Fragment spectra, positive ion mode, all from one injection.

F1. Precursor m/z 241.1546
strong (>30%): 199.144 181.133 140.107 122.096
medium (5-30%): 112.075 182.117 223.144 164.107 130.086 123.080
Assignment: Composition C12H21N2O3+; not identified further. Estimated probability 0.99. RT = 25.6 min.
Peak assignments: 223.144 C12H19N2O2+ loss of H2O; 199.144 C10H19N2O2+ loss of C2H2O; 182.117 C10H16NO2+ loss of C2H5NO; 181.133 C10H17N2O+ loss of C2H4O2; 164.107 C10H14NO+ loss of C2H7NO2; 140.107 C8H14NO+; 130.086 C6H12NO2+; 123.080 C8H11O+; 122.096 C8H12N+; 112.075 C6H10NO+

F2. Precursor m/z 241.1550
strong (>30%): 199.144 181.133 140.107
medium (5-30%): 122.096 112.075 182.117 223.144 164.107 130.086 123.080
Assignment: Composition C12H21N2O3+; not identified further. Estimated probability 0.99. RT = 25.5 min.
Peak assignments: 223.144 C12H19N2O2+ loss of H2O; 199.144 C10H19N2O2+ loss of C2H2O; 182.117 C10H16NO2+ loss of C2H5NO; 181.133 C10H17N2O+ loss of C2H4O2; 164.107 C10H14NO+ loss of C2H7NO2; 140.107 C8H14NO+; 130.086 C6H12NO2+; 123.080 C8H11O+; 122.096 C8H12N+; 112.075 C6H10NO+

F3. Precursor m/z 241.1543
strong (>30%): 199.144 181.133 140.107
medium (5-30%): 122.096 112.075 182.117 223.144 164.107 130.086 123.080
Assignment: Composition C12H21N2O3+; not identified further. Estimated probability 0.99. RT = 25.3 min.
Peak assignments: 223.144 C12H19N2O2+ loss of H2O; 199.144 C10H19N2O2+ loss of C2H2O; 182.117 C10H16NO2+ loss of C2H5NO; 181.133 C10H17N2O+ loss of C2H4O2; 164.107 C10H14NO+ loss of C2H7NO2; 140.107 C8H14NO+; 130.086 C6H12NO2+; 123.080 C8H11O+; 122.096 C8H12N+; 112.075 C6H10NO+

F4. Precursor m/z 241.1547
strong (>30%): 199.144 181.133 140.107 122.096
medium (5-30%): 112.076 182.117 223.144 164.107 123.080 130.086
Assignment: Composition C12H21N2O3+; not identified further. Estimated probability 0.99. RT = 25.4 min.
Peak assignments: 223.144 C12H19N2O2+ loss of H2O; 199.144 C10H19N2O2+ loss of C2H2O; 182.117 C10H16NO2+ loss of C2H5NO; 181.133 C10H17N2O+ loss of C2H4O2; 164.107 C10H14NO+ loss of C2H7NO2; 140.107 C8H14NO+; 130.086 C6H12NO2+; 123.080 C8H11O+; 122.096 C8H12N+; 112.076 C6H10NO+

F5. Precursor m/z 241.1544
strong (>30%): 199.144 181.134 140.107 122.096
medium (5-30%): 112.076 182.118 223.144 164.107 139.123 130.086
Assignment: Composition C12H21N2O3+; not identified further. Estimated probability 0.99. RT = 25.2 min.
Peak assignments: 223.144 C12H19N2O2+ loss of H2O; 199.144 C10H19N2O2+ loss of C2H2O; 182.118 C10H16NO2+ loss of C2H5NO; 181.134 C10H17N2O+ loss of C2H4O2; 164.107 C10H14NO+ loss of C2H7NO2; 140.107 C8H14NO+; 139.123 C8H15N2+; 130.086 C6H12NO2+; 122.096 C8H12N+; 112.076 C6H10NO+

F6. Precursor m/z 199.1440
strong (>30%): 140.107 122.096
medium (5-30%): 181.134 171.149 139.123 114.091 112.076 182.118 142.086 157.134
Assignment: Composition C10H19N2O2+; not identified further. Estimated probability 0.97. RT = 25.5 min.
Peak assignments: 182.118 C10H16NO2+ loss of NH3; 181.134 C10H17N2O+ loss of H2O; 171.149 C9H19N2O+ loss of CO; 157.134 C8H17N2O+ loss of C2H2O; 142.086 C7H12NO2+ loss of C3H7N; 140.107 C8H14NO+ loss of C2H5NO; 139.123 C8H15N2+ loss of C2H4O2; 122.096 C8H12N+ loss of C2H7NO2; 114.091 C6H12NO+ loss of C4H7NO; 112.076 C6H10NO+ loss of C4H9NO

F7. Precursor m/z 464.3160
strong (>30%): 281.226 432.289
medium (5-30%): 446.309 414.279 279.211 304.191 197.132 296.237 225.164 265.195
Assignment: Best ion formula, uncertain: C30H42NO3+. Estimated probability 0.72. RT = 25.2 min.
Peak assignments: 432.289 C29H38NO2+ loss of CH4O; 414.279 C29H36NO+ loss of CH6O2; 304.191 C18H26NO3+; 296.237 C21H30N+; 281.226 C21H29+; 279.211 C21H27+; 265.195 C20H25+; 225.164 C17H21+; 197.132 C15H17+

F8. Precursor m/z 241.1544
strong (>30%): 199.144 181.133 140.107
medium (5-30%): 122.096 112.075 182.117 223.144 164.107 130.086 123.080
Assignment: Composition C12H21N2O3+; not identified further. Estimated probability 0.99. RT = 25.2 min.
Peak assignments: 223.144 C12H19N2O2+ loss of H2O; 199.144 C10H19N2O2+ loss of C2H2O; 182.117 C10H16NO2+ loss of C2H5NO; 181.133 C10H17N2O+ loss of C2H4O2; 164.107 C10H14NO+ loss of C2H7NO2; 140.107 C8H14NO+; 130.086 C6H12NO2+; 123.080 C8H11O+; 122.096 C8H12N+; 112.075 C6H10NO+

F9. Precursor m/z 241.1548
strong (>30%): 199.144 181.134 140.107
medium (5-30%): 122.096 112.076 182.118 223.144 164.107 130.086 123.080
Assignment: Composition C12H21N2O3+; not identified further. Estimated probability 0.99. RT = 25.3 min.
Peak assignments: 223.144 C12H19N2O2+ loss of H2O; 199.144 C10H19N2O2+ loss of C2H2O; 182.118 C10H16NO2+ loss of C2H5NO; 181.134 C10H17N2O+ loss of C2H4O2; 164.107 C10H14NO+ loss of C2H7NO2; 140.107 C8H14NO+; 130.086 C6H12NO2+; 123.080 C8H11O+; 122.096 C8H12N+; 112.076 C6H10NO+

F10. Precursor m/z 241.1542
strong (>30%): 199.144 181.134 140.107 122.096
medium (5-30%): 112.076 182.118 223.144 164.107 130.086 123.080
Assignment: Composition C12H21N2O3+; not identified further. Estimated probability 0.99. RT = 25.2 min.
Peak assignments: 223.144 C12H19N2O2+ loss of H2O; 199.144 C10H19N2O2+ loss of C2H2O; 182.118 C10H16NO2+ loss of C2H5NO; 181.134 C10H17N2O+ loss of C2H4O2; 164.107 C10H14NO+ loss of C2H7NO2; 140.107 C8H14NO+; 130.086 C6H12NO2+; 123.080 C8H11O+; 122.096 C8H12N+; 112.076 C6H10NO+

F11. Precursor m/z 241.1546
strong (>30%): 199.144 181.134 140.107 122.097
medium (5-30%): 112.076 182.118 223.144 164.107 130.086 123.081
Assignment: Composition C12H21N2O3+; not identified further. Estimated probability 0.99. RT = 25.4 min.
Peak assignments: 223.144 C12H19N2O2+ loss of H2O; 199.144 C10H19N2O2+ loss of C2H2O; 182.118 C10H16NO2+ loss of C2H5NO; 181.134 C10H17N2O+ loss of C2H4O2; 164.107 C10H14NO+ loss of C2H7NO2; 140.107 C8H14NO+; 130.086 C6H12NO2+; 123.081 C8H11O+; 122.097 C8H12N+; 112.076 C6H10NO+

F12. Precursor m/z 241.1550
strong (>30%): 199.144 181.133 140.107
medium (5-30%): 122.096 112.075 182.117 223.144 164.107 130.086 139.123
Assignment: Composition C12H21N2O3+; not identified further. Estimated probability 0.99. RT = 25.3 min.
Peak assignments: 223.144 C12H19N2O2+ loss of H2O; 199.144 C10H19N2O2+ loss of C2H2O; 182.117 C10H16NO2+ loss of C2H5NO; 181.133 C10H17N2O+ loss of C2H4O2; 164.107 C10H14NO+ loss of C2H7NO2; 140.107 C8H14NO+; 139.123 C8H15N2+; 130.086 C6H12NO2+; 122.096 C8H12N+; 112.075 C6H10NO+

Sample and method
Organism or sample type: Actinomycetes
Study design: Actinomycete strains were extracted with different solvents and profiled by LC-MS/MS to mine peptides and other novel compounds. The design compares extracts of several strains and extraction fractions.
Preparation in this study: Actinomycete culture extracts (ethyl acetate, DCM/MeOH and other fractions); UltiMate 3000 UPLC with Bruker Maxis Q-TOF, ESI.
Extract: ethyl acetate
Data set: T ISH SEVEN STRAIN MODELLING
